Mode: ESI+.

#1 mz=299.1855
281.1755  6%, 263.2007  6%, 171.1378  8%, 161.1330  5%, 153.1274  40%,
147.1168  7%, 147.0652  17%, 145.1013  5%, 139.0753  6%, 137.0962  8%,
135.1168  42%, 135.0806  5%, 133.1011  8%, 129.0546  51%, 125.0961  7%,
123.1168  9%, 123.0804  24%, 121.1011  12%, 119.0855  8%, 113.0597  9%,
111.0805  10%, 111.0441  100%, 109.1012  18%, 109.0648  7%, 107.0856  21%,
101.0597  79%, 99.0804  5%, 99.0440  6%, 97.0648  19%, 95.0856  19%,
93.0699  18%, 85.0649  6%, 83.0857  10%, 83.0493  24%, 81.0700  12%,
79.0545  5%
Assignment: The ion is C16H27O5+. Eluted at 8.5 min.
Peak assignments: 281.1755: C16H25O4+ (loss of H2O); 171.1378: C10H19O2+ (loss of C6H8O3); 161.1330: C12H17+ (loss of C4H10O5); 153.1274: C10H17O+ (loss of C6H10O4); 147.1168: C11H15+ (loss of C5H12O5); 147.0652: C6H11O4+ (loss of C10H16O); 145.1013: C11H13+ (loss of C5H14O5); 139.0753: C8H11O2+ (loss of C8H16O3); 137.0962: C9H13O+ (loss of C7H14O4); 135.1168: C10H15+ (loss of C6H12O5); 135.0806: C9H11O+ (loss of C7H16O4); 129.0546: C6H9O3+ (loss of C10H18O2); 125.0961: C8H13O+ (loss of C8H14O4); 123.1168: C9H15+ (loss of C7H12O5); 119.0855: C9H11+ (loss of C7H16O5); 113.0597: C6H9O2+ (loss of C10H18O3); 111.0805: C7H11O+ (loss of C9H16O4); 111.0441: C6H7O2+ (loss of C10H20O3); 109.1012: C8H13+ (loss of C8H14O5); 109.0648: C7H9O+ (loss of C9H18O4); 107.0856: C8H11+ (loss of C8H16O5); 101.0597: C5H9O2+ (loss of C11H18O3); 99.0804: C6H11O+; 99.0440: C5H7O2+; 97.0648: C6H9O+; 95.0856: C7H11+; 93.0699: C7H9+; 85.0649: C5H9O+; 83.0857: C6H11+; 83.0493: C5H7O+; 81.0700: C6H9+; 79.0545: C6H7+

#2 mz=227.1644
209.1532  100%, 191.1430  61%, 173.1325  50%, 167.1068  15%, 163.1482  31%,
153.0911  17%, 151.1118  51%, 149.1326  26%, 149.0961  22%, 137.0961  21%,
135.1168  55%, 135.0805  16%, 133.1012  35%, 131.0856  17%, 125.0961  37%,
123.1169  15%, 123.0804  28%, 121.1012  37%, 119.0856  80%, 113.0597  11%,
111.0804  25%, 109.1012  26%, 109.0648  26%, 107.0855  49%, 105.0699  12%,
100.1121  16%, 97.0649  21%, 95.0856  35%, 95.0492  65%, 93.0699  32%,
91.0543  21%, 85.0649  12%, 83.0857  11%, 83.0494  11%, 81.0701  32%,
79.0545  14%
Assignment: The ion is C13H23O3+. Eluted at 8.4 min.
Peak assignments: 209.1532: C13H21O2+ (loss of H2O); 191.1430: C13H19O+ (loss of 2 H2O); 173.1325: C13H17+ (loss of 3 H2O); 167.1068: C10H15O2+ (loss of C3H8O); 163.1482: C12H19+ (loss of CH2O2 + H2O); 153.0911: C9H13O2+ (loss of C4H10O); 151.1118: C10H15O+ (loss of C3H8O2); 149.1326: C11H17+ (loss of C2H6O3); 149.0961: C10H13O+ (loss of C3H10O2); 137.0961: C9H13O+ (loss of C4H10O2); 135.1168: C10H15+ (loss of C3H8O3); 131.0856: C10H11+ (loss of C3H12O3); 125.0961: C8H13O+ (loss of C5H10O2); 123.1169: C9H15+ (loss of C4H8O3); 119.0856: C9H11+ (loss of C4H12O3); 113.0597: C6H9O2+ (loss of C7H14O); 111.0804: C7H11O+ (loss of C6H12O2); 109.1012: C8H13+ (loss of C5H10O3); 109.0648: C7H9O+ (loss of C6H14O2); 107.0855: C8H11+ (loss of C5H12O3); 105.0699: C8H9+ (loss of C5H14O3); 97.0649: C6H9O+ (loss of C7H14O2); 95.0856: C7H11+ (loss of C6H12O3); 95.0492: C6H7O+ (loss of C7H16O2); 93.0699: C7H9+ (loss of C6H14O3); 91.0543: C7H7+ (loss of C6H16O3); 85.0649: C5H9O+ (loss of C8H14O2); 83.0857: C6H11+ (loss of C7H12O3); 83.0494: C5H7O+ (loss of C8H16O2); 81.0701: C6H9+ (loss of C7H14O3); 79.0545: C6H7+ (loss of C7H16O3)

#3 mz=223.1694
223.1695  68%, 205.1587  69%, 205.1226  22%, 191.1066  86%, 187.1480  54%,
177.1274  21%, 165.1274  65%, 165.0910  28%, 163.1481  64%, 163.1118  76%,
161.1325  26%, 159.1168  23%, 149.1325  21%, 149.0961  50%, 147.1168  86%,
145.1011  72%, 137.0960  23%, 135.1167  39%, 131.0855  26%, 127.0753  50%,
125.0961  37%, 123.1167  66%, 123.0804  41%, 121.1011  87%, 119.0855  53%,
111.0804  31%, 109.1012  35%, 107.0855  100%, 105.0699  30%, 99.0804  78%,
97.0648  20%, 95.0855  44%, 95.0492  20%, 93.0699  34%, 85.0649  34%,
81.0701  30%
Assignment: The ion is C14H23O2+. Eluted at 8.5 min.
Peak assignments: 223.1695: C14H23O2+ (precursor); 205.1587: C14H21O+ (loss of H2O); 187.1480: C14H19+ (loss of 2 H2O); 177.1274: C12H17O+ (loss of C2H6O); 165.1274: C11H17O+ (loss of C3H6O); 165.0910: C10H13O2+ (loss of C4H10); 163.1481: C12H19+ (loss of C2H4O2); 163.1118: C11H15O+ (loss of C3H8O); 161.1325: C12H17+ (loss of C2H6O2); 159.1168: C12H15+ (loss of C2H8O2); 149.1325: C11H17+ (loss of C3H6O2); 149.0961: C10H13O+ (loss of C4H10O); 147.1168: C11H15+ (loss of C3H8O2); 145.1011: C11H13+ (loss of C3H10O2); 137.0960: C9H13O+ (loss of C5H10O); 135.1167: C10H15+ (loss of C4H8O2); 127.0753: C7H11O2+ (loss of C7H12); 125.0961: C8H13O+ (loss of C6H10O); 123.1167: C9H15+ (loss of C5H8O2); 119.0855: C9H11+ (loss of C5H12O2); 111.0804: C7H11O+ (loss of C7H12O); 109.1012: C8H13+ (loss of C6H10O2); 107.0855: C8H11+ (loss of C6H12O2); 105.0699: C8H9+ (loss of C6H14O2); 99.0804: C6H11O+ (loss of C8H12O); 97.0648: C6H9O+ (loss of C8H14O); 95.0855: C7H11+ (loss of C7H12O2); 95.0492: C6H7O+ (loss of C8H16O); 93.0699: C7H9+ (loss of C7H14O2); 85.0649: C5H9O+ (loss of C9H14O); 81.0701: C6H9+ (loss of C8H14O2)

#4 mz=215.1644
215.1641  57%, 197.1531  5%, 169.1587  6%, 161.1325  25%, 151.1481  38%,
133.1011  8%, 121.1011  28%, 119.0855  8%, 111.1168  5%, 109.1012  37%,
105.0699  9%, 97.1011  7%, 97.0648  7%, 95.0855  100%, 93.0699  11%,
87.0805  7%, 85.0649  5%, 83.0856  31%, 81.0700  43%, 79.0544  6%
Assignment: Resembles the [M+H]+ spectrum of 3-Hydroxydecanoic acid (CCCCCCCC(O)CC(=O)O, m/z 189.1485); the precursor differs by +C2H2. So [M+H]+ of C12H22O3. The link is tentative. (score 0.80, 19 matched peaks). Eluted at 8.3 min.
Peak assignments: 215.1641: C12H23O3+ (precursor); 161.1325: C12H17+ (loss of 3 H2O); 119.0855: C9H11+ (loss of C3H12O3); 111.1168: C8H15+ (loss of C4H8O3); 109.1012: C8H13+ (loss of C4H10O3); 105.0699: C8H9+ (loss of C4H14O3); 97.1011: C7H13+ (loss of C5H10O3); 97.0648: C6H9O+ (loss of C6H14O2); 95.0855: C7H11+ (loss of C5H12O3); 93.0699: C7H9+ (loss of C5H14O3); 87.0805: C5H11O+ (loss of C7H12O2); 85.0649: C5H9O+ (loss of C7H14O2); 83.0856: C6H11+ (loss of C6H12O3); 81.0700: C6H9+ (loss of C6H14O3); 79.0544: C6H7+ (loss of C6H16O3)

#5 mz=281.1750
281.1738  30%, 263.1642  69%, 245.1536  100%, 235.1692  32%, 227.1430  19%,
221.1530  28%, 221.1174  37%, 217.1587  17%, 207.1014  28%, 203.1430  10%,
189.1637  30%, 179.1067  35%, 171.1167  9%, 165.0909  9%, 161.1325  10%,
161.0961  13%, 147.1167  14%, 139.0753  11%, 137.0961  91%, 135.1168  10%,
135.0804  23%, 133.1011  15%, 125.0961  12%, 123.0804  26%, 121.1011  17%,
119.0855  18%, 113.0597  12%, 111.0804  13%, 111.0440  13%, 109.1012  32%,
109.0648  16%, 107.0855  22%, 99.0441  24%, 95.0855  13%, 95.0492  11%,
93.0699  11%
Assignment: The ion is C16H25O4+. Eluted at 8.4 min.
Peak assignments: 281.1738: C16H25O4+ (precursor); 263.1642: C16H23O3+ (loss of H2O); 245.1536: C16H21O2+ (loss of 2 H2O); 235.1692: C15H23O2+ (loss of CH2O2); 227.1430: C16H19O+ (loss of 3 H2O); 221.1530: C14H21O2+ (loss of C2H4O2); 221.1174: C13H17O3+ (loss of C3H8O); 217.1587: C15H21O+ (loss of CH2O2 + H2O); 207.1014: C12H15O3+ (loss of C4H10O); 203.1430: C14H19O+ (loss of C2H6O3); 189.1637: C14H21+ (loss of C2H4O4); 179.1067: C11H15O2+ (loss of C5H10O2); 171.1167: C13H15+ (loss of C3H10O4); 165.0909: C10H13O2+ (loss of C6H12O2); 161.1325: C12H17+ (loss of C4H8O4); 161.0961: C11H13O+ (loss of C5H12O3); 147.1167: C11H15+ (loss of C5H10O4); 139.0753: C8H11O2+ (loss of C8H14O2); 137.0961: C9H13O+ (loss of C7H12O3); 135.1168: C10H15+ (loss of C6H10O4); 135.0804: C9H11O+ (loss of C7H14O3); 125.0961: C8H13O+ (loss of C8H12O3); 119.0855: C9H11+ (loss of C7H14O4); 113.0597: C6H9O2+ (loss of C10H16O2); 111.0804: C7H11O+ (loss of C9H14O3); 111.0440: C6H7O2+ (loss of C10H18O2); 109.1012: C8H13+ (loss of C8H12O4); 109.0648: C7H9O+ (loss of C9H16O3); 107.0855: C8H11+ (loss of C8H14O4); 99.0441: C5H7O2+ (loss of C11H18O2); 95.0855: C7H11+ (loss of C9H14O4); 95.0492: C6H7O+ (loss of C10H18O3); 93.0699: C7H9+ (loss of C9H16O4)

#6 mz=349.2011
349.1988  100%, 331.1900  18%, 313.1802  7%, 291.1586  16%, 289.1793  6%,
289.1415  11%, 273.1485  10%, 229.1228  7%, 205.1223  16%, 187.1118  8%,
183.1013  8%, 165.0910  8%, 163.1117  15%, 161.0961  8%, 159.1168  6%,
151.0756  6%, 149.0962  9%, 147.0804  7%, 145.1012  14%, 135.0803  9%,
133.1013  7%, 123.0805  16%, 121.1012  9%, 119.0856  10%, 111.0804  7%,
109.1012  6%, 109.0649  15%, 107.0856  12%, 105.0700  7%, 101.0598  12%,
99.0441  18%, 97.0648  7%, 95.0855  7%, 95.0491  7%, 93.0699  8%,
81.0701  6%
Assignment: Unknown. Eluted at 8.5 min.

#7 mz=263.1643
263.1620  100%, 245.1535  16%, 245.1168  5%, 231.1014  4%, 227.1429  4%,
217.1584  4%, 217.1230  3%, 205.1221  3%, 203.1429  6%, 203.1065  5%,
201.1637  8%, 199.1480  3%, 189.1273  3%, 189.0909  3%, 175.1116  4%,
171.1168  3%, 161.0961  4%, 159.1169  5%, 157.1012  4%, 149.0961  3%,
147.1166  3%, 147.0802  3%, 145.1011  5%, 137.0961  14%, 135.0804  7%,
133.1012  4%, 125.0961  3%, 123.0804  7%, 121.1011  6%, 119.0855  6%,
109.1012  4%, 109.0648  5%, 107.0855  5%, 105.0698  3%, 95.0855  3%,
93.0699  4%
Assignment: Unassigned. Eluted at 8.4 min.

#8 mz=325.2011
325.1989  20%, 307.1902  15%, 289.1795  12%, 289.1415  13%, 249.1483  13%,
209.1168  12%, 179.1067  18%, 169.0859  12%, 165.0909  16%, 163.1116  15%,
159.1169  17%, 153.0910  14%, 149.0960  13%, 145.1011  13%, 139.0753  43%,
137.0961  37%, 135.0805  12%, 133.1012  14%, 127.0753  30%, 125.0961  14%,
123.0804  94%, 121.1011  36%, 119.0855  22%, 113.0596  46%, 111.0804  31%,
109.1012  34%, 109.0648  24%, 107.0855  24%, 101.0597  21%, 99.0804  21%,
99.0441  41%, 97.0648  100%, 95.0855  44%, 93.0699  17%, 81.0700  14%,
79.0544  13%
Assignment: Ion formula probably C18H29O5+. Eluted at 8.4 min.
Peak assignments: 325.1989: C18H29O5+ (precursor); 307.1902: C18H27O4+ (loss of H2O); 289.1795: C18H25O3+ (loss of 2 H2O); 249.1483: C15H21O3+ (loss of C3H8O2); 209.1168: C12H17O3+ (loss of C6H12O2); 179.1067: C11H15O2+ (loss of C7H14O3); 169.0859: C9H13O3+ (loss of C9H16O2); 165.0909: C10H13O2+ (loss of C8H16O3); 163.1116: C11H15O+ (loss of C7H14O4); 159.1169: C12H15+ (loss of C6H14O5); 153.0910: C9H13O2+ (loss of C9H16O3); 149.0960: C10H13O+ (loss of C8H16O4); 145.1011: C11H13+ (loss of C7H16O5); 139.0753: C8H11O2+ (loss of C10H18O3); 137.0961: C9H13O+ (loss of C9H16O4); 135.0805: C9H11O+ (loss of C9H18O4); 127.0753: C7H11O2+ (loss of C11H18O3); 125.0961: C8H13O+; 119.0855: C9H11+; 113.0596: C6H9O2+; 111.0804: C7H11O+; 109.1012: C8H13+; 109.0648: C7H9O+; 107.0855: C8H11+; 101.0597: C5H9O2+; 99.0804: C6H11O+; 99.0441: C5H7O2+; 97.0648: C6H9O+; 95.0855: C7H11+; 93.0699: C7H9+; 81.0700: C6H9+; 79.0544: C6H7+

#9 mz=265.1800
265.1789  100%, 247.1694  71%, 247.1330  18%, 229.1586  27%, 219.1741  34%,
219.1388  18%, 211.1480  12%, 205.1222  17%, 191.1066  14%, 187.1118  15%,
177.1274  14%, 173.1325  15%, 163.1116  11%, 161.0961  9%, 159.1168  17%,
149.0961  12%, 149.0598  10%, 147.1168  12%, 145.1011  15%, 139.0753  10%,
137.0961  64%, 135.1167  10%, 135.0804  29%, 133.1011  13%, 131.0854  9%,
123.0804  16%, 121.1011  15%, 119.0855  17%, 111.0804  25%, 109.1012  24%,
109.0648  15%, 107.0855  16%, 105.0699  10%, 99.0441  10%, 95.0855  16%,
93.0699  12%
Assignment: The ion is C16H25O3+. Eluted at 8.7 min.
Peak assignments: 265.1789: C16H25O3+ (precursor); 247.1694: C16H23O2+ (loss of H2O); 229.1586: C16H21O+ (loss of 2 H2O); 219.1741: C15H23O+ (loss of CH2O2); 219.1388: C14H19O2+ (loss of C2H6O); 211.1480: C16H19+ (loss of 3 H2O); 205.1222: C13H17O2+ (loss of C3H8O); 191.1066: C12H15O2+ (loss of C4H10O); 187.1118: C13H15O+ (loss of C3H10O2); 177.1274: C12H17O+ (loss of C4H8O2); 173.1325: C13H17+ (loss of C3H8O3); 163.1116: C11H15O+ (loss of C5H10O2); 161.0961: C11H13O+ (loss of C5H12O2); 159.1168: C12H15+ (loss of C4H10O3); 149.0961: C10H13O+ (loss of C6H12O2); 149.0598: C9H9O2+ (loss of C7H16O); 147.1168: C11H15+ (loss of C5H10O3); 145.1011: C11H13+ (loss of C5H12O3); 139.0753: C8H11O2+ (loss of C8H14O); 137.0961: C9H13O+ (loss of C7H12O2); 135.1167: C10H15+ (loss of C6H10O3); 135.0804: C9H11O+ (loss of C7H14O2); 131.0854: C10H11+ (loss of C6H14O3); 119.0855: C9H11+ (loss of C7H14O3); 111.0804: C7H11O+ (loss of C9H14O2); 109.1012: C8H13+ (loss of C8H12O3); 109.0648: C7H9O+ (loss of C9H16O2); 107.0855: C8H11+ (loss of C8H14O3); 105.0699: C8H9+ (loss of C8H16O3); 99.0441: C5H7O2+ (loss of C11H18O); 95.0855: C7H11+ (loss of C9H14O3); 93.0699: C7H9+ (loss of C9H16O3)

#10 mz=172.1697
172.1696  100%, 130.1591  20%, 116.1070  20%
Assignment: Ion C10H22NO+, likely [M+H]+ of C10H21NO; structure open. Class: Carboxylic acids and derivatives. Eluted at 8.4 min.
Peak assignments: 172.1696: C10H22NO+ (precursor); 130.1591: C8H20N+ (loss of C2H2O); 116.1070: C6H14NO+ (loss of C4H8)
Possible structures for C10H21NO [M+H]+ (probability): N,N-Dibutylacetamide, CCCCN(CCCC)C(C)=O 44%; not listed 56%

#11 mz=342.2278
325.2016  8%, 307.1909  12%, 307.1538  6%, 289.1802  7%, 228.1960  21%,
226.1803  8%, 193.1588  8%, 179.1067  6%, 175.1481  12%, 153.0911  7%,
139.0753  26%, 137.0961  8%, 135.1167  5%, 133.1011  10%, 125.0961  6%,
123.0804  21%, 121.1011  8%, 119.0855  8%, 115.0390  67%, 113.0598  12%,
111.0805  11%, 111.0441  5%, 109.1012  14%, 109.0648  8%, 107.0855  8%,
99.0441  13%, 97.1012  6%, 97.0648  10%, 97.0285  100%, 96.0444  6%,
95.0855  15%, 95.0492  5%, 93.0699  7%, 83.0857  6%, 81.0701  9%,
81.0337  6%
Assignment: The ion is C18H32NO5+. Eluted at 8.7 min.
Peak assignments: 325.2016: C18H29O5+ (loss of NH3); 307.1909: C18H27O4+ (loss of H2O + NH3); 289.1802: C18H25O3+ (loss of 2 H2O + NH3); 228.1960: C13H26NO2+ (loss of C5H6O3); 226.1803: C13H24NO2+ (loss of C5H8O3); 193.1588: C13H21O+ (loss of C5H11NO4); 179.1067: C11H15O2+ (loss of C7H17NO3); 175.1481: C13H19+ (loss of C5H13NO5); 153.0911: C9H13O2+ (loss of C9H19NO3); 139.0753: C8H11O2+; 137.0961: C9H13O+; 135.1167: C10H15+; 125.0961: C8H13O+; 119.0855: C9H11+; 115.0390: C5H7O3+; 113.0598: C6H9O2+; 111.0805: C7H11O+; 111.0441: C6H7O2+; 109.1012: C8H13+; 109.0648: C7H9O+; 107.0855: C8H11+; 99.0441: C5H7O2+; 97.1012: C7H13+; 97.0648: C6H9O+; 97.0285: C5H5O2+; 95.0855: C7H11+; 95.0492: C6H7O+; 93.0699: C7H9+; 83.0857: C6H11+; 81.0701: C6H9+; 81.0337: C5H5O+

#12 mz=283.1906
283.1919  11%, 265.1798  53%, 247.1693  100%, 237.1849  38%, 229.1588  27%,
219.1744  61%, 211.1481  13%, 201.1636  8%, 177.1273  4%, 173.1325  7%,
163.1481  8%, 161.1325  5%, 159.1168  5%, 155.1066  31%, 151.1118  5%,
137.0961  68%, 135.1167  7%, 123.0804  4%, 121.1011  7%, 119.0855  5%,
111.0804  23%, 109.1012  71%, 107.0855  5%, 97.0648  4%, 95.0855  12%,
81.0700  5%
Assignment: The ion is C16H27O4+. Eluted at 8.7 min.
Peak assignments: 283.1919: C16H27O4+ (precursor); 265.1798: C16H25O3+ (loss of H2O); 247.1693: C16H23O2+ (loss of 2 H2O); 237.1849: C15H25O2+ (loss of CH2O2); 229.1588: C16H21O+ (loss of 3 H2O); 219.1744: C15H23O+ (loss of CH2O2 + H2O); 211.1481: C16H19+ (loss of H8O4); 201.1636: C15H21+ (loss of CH6O4); 177.1273: C12H17O+ (loss of C4H10O3); 173.1325: C13H17+ (loss of C3H10O4); 163.1481: C12H19+ (loss of C4H8O4); 161.1325: C12H17+ (loss of C4H10O4); 155.1066: C9H15O2+ (loss of C7H12O2); 151.1118: C10H15O+ (loss of C6H12O3); 137.0961: C9H13O+ (loss of C7H14O3); 135.1167: C10H15+ (loss of C6H12O4); 119.0855: C9H11+ (loss of C7H16O4); 111.0804: C7H11O+ (loss of C9H16O3); 109.1012: C8H13+ (loss of C8H14O4); 107.0855: C8H11+ (loss of C8H16O4); 97.0648: C6H9O+ (loss of C10H18O3); 95.0855: C7H11+ (loss of C9H16O4); 81.0700: C6H9+

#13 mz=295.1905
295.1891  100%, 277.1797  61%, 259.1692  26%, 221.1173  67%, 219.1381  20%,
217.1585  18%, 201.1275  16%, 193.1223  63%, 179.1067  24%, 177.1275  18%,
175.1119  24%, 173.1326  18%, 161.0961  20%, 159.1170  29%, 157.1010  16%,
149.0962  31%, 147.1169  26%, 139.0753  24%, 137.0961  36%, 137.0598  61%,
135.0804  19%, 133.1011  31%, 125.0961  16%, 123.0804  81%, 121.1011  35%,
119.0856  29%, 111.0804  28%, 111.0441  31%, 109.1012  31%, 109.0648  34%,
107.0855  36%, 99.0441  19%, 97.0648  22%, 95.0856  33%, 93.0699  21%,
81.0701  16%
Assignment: The ion is C17H27O4+. Eluted at 8.4 min.
Peak assignments: 295.1891: C17H27O4+ (precursor); 277.1797: C17H25O3+ (loss of H2O); 259.1692: C17H23O2+ (loss of 2 H2O); 221.1173: C13H17O3+ (loss of C4H10O); 219.1381: C14H19O2+ (loss of C3H8O2); 217.1585: C15H21O+ (loss of C2H6O3); 201.1275: C14H17O+ (loss of C3H10O3); 193.1223: C12H17O2+ (loss of C5H10O2); 179.1067: C11H15O2+ (loss of C6H12O2); 177.1275: C12H17O+ (loss of C5H10O3); 175.1119: C12H15O+ (loss of C5H12O3); 173.1326: C13H17+ (loss of C4H10O4); 161.0961: C11H13O+ (loss of C6H14O3); 159.1170: C12H15+ (loss of C5H12O4); 157.1010: C12H13+ (loss of C5H14O4); 149.0962: C10H13O+ (loss of C7H14O3); 147.1169: C11H15+ (loss of C6H12O4); 139.0753: C8H11O2+ (loss of C9H16O2); 137.0961: C9H13O+ (loss of C8H14O3); 137.0598: C8H9O2+ (loss of C9H18O2); 135.0804: C9H11O+ (loss of C8H16O3); 125.0961: C8H13O+ (loss of C9H14O3); 119.0856: C9H11+ (loss of C8H16O4); 111.0804: C7H11O+ (loss of C10H16O3); 111.0441: C6H7O2+ (loss of C11H20O2); 109.1012: C8H13+ (loss of C9H14O4); 109.0648: C7H9O+ (loss of C10H18O3); 107.0855: C8H11+ (loss of C9H16O4); 99.0441: C5H7O2+ (loss of C12H20O2); 97.0648: C6H9O+ (loss of C11H18O3); 95.0856: C7H11+; 93.0699: C7H9+; 81.0701: C6H9+

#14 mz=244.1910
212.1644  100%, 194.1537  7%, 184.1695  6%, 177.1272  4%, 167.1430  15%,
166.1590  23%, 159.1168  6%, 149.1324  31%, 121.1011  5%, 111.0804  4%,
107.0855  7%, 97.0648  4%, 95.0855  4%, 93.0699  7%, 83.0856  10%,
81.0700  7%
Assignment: Ion C13H26NO3+, likely [M+H]+ of C13H25NO3; structure open. Eluted at 8.3 min.
Peak assignments: 212.1644: C12H22NO2+ (loss of CH4O); 194.1537: C12H20NO+ (loss of CH6O2); 184.1695: C11H22NO+ (loss of C2H4O2); 177.1272: C12H17O+ (loss of CH9NO2); 167.1430: C11H19O+ (loss of C2H7NO2); 166.1590: C11H20N+ (loss of C2H6O3); 159.1168: C12H15+ (loss of CH11NO3); 149.1324: C11H17+ (loss of C2H9NO3); 111.0804: C7H11O+ (loss of C6H15NO2); 107.0855: C8H11+ (loss of C5H15NO3); 97.0648: C6H9O+ (loss of C7H17NO2); 95.0855: C7H11+ (loss of C6H15NO3); 93.0699: C7H9+ (loss of C6H17NO3); 83.0856: C6H11+ (loss of C7H15NO3); 81.0700: C6H9+ (loss of C7H17NO3)

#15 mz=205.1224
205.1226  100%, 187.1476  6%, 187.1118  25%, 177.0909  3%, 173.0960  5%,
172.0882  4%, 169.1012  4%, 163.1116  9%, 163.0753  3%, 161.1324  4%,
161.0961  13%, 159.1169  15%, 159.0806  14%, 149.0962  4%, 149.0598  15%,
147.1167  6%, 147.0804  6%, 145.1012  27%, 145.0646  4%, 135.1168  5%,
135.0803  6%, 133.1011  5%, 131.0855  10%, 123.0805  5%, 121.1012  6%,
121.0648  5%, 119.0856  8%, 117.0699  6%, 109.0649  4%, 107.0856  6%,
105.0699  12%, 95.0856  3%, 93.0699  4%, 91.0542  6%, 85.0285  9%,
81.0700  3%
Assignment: The ion is C13H17O2+. May be an in-source fragment of scan 9. Eluted at 8.7 min.
Peak assignments: 205.1226: C13H17O2+ (precursor); 187.1118: C13H15O+ (loss of H2O); 177.0909: C11H13O2+ (loss of C2H4); 173.0960: C12H13O+ (loss of CH4O); 172.0882: C12H12O+•; 169.1012: C13H13+ (loss of 2 H2O); 163.1116: C11H15O+ (loss of C2H2O); 163.0753: C10H11O2+ (loss of C3H6); 161.1324: C12H17+ (loss of CO2); 161.0961: C11H13O+ (loss of C2H4O); 159.1169: C12H15+ (loss of CH2O2); 159.0806: C11H11O+ (loss of C2H6O); 149.0962: C10H13O+ (loss of C3H4O); 149.0598: C9H9O2+ (loss of C4H8); 147.1167: C11H15+ (loss of C2H2O2); 147.0804: C10H11O+ (loss of C3H6O); 145.1012: C11H13+ (loss of C2H4O2); 145.0646: C10H9O+ (loss of C3H8O); 135.1168: C10H15+ (loss of C3H2O2); 135.0803: C9H11O+ (loss of C4H6O); 131.0855: C10H11+ (loss of C3H6O2); 121.0648: C8H9O+ (loss of C5H8O); 119.0856: C9H11+ (loss of C4H6O2); 117.0699: C9H9+ (loss of C4H8O2); 109.0649: C7H9O+ (loss of C6H8O); 107.0856: C8H11+ (loss of C5H6O2); 105.0699: C8H9+ (loss of C5H8O2); 95.0856: C7H11+ (loss of C6H6O2); 93.0699: C7H9+ (loss of C6H8O2); 91.0542: C7H7+ (loss of C6H10O2); 85.0285: C4H5O2+ (loss of C9H12); 81.0700: C6H9+ (loss of C7H8O2)

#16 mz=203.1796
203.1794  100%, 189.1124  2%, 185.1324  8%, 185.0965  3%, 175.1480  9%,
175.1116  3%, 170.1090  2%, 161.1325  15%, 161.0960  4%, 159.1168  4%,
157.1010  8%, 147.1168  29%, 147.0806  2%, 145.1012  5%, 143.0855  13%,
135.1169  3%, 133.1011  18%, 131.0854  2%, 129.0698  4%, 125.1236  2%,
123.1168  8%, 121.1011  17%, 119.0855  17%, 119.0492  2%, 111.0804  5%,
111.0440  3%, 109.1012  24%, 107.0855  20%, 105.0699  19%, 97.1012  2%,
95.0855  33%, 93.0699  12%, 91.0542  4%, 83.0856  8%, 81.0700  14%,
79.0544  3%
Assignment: The ion is C15H23+. Eluted at 8.5 min.
Peak assignments: 203.1794: C15H23+ (precursor); 175.1480: C13H19+ (loss of C2H4); 161.1325: C12H17+ (loss of C3H6); 159.1168: C12H15+ (loss of C3H8); 147.1168: C11H15+ (loss of C4H8); 145.1012: C11H13+ (loss of C4H10); 135.1169: C10H15+ (loss of C5H8); 131.0854: C10H11+ (loss of C5H12); 123.1168: C9H15+ (loss of C6H8); 119.0855: C9H11+ (loss of C6H12); 109.1012: C8H13+ (loss of C7H10); 107.0855: C8H11+ (loss of C7H12); 105.0699: C8H9+ (loss of C7H14); 97.1012: C7H13+ (loss of C8H10); 95.0855: C7H11+ (loss of C8H12); 93.0699: C7H9+ (loss of C8H14); 91.0542: C7H7+ (loss of C8H16); 83.0856: C6H11+ (loss of C9H12); 81.0700: C6H9+ (loss of C9H14); 79.0544: C6H7+ (loss of C9H16)

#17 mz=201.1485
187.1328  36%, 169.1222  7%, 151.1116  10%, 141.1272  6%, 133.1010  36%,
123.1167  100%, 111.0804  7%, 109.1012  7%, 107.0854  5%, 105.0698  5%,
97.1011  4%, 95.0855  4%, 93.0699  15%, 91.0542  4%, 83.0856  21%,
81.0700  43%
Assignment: The ion is C11H21O3+. Eluted at 8.5 min.
Peak assignments: 187.1328: C10H19O3+ (loss of CH2); 169.1222: C10H17O2+ (loss of CH4O); 151.1116: C10H15O+ (loss of CH6O2); 141.1272: C9H17O+ (loss of C2H4O2); 123.1167: C9H15+ (loss of C2H6O3); 111.0804: C7H11O+ (loss of C4H10O2); 109.1012: C8H13+ (loss of C3H8O3); 107.0854: C8H11+ (loss of C3H10O3); 105.0698: C8H9+ (loss of C3H12O3); 97.1011: C7H13+ (loss of C4H8O3); 95.0855: C7H11+ (loss of C4H10O3); 93.0699: C7H9+ (loss of C4H12O3); 91.0542: C7H7+ (loss of C4H14O3); 83.0856: C6H11+ (loss of C5H10O3); 81.0700: C6H9+ (loss of C5H12O3)

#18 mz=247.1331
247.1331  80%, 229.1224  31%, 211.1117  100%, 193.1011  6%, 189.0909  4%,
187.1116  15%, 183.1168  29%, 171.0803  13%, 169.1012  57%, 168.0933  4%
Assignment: The ion is C15H19O3+. Eluted at 8.6 min.
Peak assignments: 247.1331: C15H19O3+ (precursor); 229.1224: C15H17O2+ (loss of H2O); 211.1117: C15H15O+ (loss of 2 H2O); 193.1011: C15H13+ (loss of 3 H2O); 189.0909: C12H13O2+ (loss of C3H6O); 187.1116: C13H15O+ (loss of C2H4O2); 183.1168: C14H15+ (loss of CH2O2 + H2O); 171.0803: C12H11O+ (loss of C3H8O2); 169.1012: C13H13+ (loss of C2H6O3)

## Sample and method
Source given for the study: environmental samples
Mass spectrometer: Q Exactive
Preparation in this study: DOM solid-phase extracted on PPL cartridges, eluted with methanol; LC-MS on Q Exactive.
Extract: PPL solid-phase extraction, methanol
Setting: water depth 18 m
Material: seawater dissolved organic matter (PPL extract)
Title: DOM - Patagonia Fjord
